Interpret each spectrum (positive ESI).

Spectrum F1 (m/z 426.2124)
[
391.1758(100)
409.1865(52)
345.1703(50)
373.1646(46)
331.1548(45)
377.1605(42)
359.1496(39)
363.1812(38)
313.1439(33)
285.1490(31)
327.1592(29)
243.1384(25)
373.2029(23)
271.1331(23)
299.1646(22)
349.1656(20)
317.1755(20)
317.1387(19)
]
Likely formula C21H28O8 ([M+NH4]+, ion C21H32NO8+). (p = 0.94). Elutes at 6.9 min.
Peaks:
- 409.1865: C21H29O8+ (loss of NH3)
- 391.1758: C21H27O7+ (loss of H2O + NH3)
- 377.1605: C20H25O7+ (loss of CH7NO)
- 373.1646: C21H25O6+ (loss of 2 H2O + NH3)
- 363.1812: C20H27O6+ (loss of CH5NO2)
- 359.1496: C20H23O6+ (loss of CH9NO2)
- 349.1656: C19H25O6+ (loss of C2H7NO2)
- 345.1703: C20H25O5+ (loss of CH7NO3)
- 331.1548: C19H23O5+ (loss of C2H9NO3)
- 327.1592: C20H23O4+ (loss of CH9NO4)
- 317.1755: C19H25O4+ (loss of C2H7NO4)
- 317.1387: C18H21O5+ (loss of C3H11NO3)
- 313.1439: C19H21O4+ (loss of C2H11NO4)
- 299.1646: C19H23O3+ (loss of C2H9NO5)
- 285.1490: C18H21O3+ (loss of C3H11NO5)
- 243.1384: C16H19O2+ (loss of C5H13NO6)

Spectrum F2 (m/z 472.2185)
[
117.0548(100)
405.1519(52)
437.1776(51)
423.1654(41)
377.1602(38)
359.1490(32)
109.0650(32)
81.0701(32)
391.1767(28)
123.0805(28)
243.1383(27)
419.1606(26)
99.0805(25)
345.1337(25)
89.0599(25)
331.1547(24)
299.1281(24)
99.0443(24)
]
Likely formula C22H30O10 ([M+NH4]+, ion C22H34NO10+). (p = 0.93). Elutes at 6.9 min.
Peaks:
- 423.1654: C21H27O9+ (loss of CH7NO)
- 391.1767: C21H27O7+ (loss of CH7NO3)
- 377.1602: C20H25O7+ (loss of C2H9NO3)
- 359.1490: C20H23O6+ (loss of C2H11NO4)
- 345.1337: C19H21O6+ (loss of C3H13NO4)
- 331.1547: C19H23O5+ (loss of C3H11NO5)
- 243.1383: C16H19O2+
- 123.0805: C8H11O+
- 117.0548: C5H9O3+
- 109.0650: C7H9O+
- 99.0805: C6H11O+
- 99.0443: C5H7O2+
- 89.0599: C4H9O2+
- 81.0701: C6H9+

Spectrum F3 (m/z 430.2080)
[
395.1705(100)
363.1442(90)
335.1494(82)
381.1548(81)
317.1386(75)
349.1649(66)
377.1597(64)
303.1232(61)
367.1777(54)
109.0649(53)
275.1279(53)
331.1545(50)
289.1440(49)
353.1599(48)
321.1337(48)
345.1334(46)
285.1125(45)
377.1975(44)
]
Likely formula C20H28O9 ([M+NH4]+, ion C20H32NO9+). (p = 0.96). Elutes at 6.9 min.
Peaks:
- 395.1705: C20H27O8+ (loss of H2O + NH3)
- 381.1548: C19H25O8+ (loss of CH7NO)
- 377.1597: C20H25O7+ (loss of 2 H2O + NH3)
- 363.1442: C19H23O7+ (loss of CH9NO2)
- 353.1599: C18H25O7+ (loss of C2H7NO2)
- 349.1649: C19H25O6+ (loss of CH7NO3)
- 345.1334: C19H21O6+ (loss of CH11NO3)
- 335.1494: C18H23O6+ (loss of C2H9NO3)
- 331.1545: C19H23O5+ (loss of CH9NO4)
- 321.1337: C17H21O6+ (loss of C3H11NO3)
- 317.1386: C18H21O5+ (loss of C2H11NO4)
- 303.1232: C17H19O5+ (loss of C3H13NO4)
- 289.1440: C17H21O4+ (loss of C3H11NO5)
- 285.1125: C17H17O4+ (loss of C3H15NO5)
- 109.0649: C7H9O+

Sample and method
Source given for the study: environmental samples
Mass spectrometer: Q Exactive
Study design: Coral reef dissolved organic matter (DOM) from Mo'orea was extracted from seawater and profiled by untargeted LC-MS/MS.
Material: seawater DOM (PPL extract)
Method: Q Exactive LC-MS/MS, PPL extract
Setting: coral reef, Mo'orea
Project: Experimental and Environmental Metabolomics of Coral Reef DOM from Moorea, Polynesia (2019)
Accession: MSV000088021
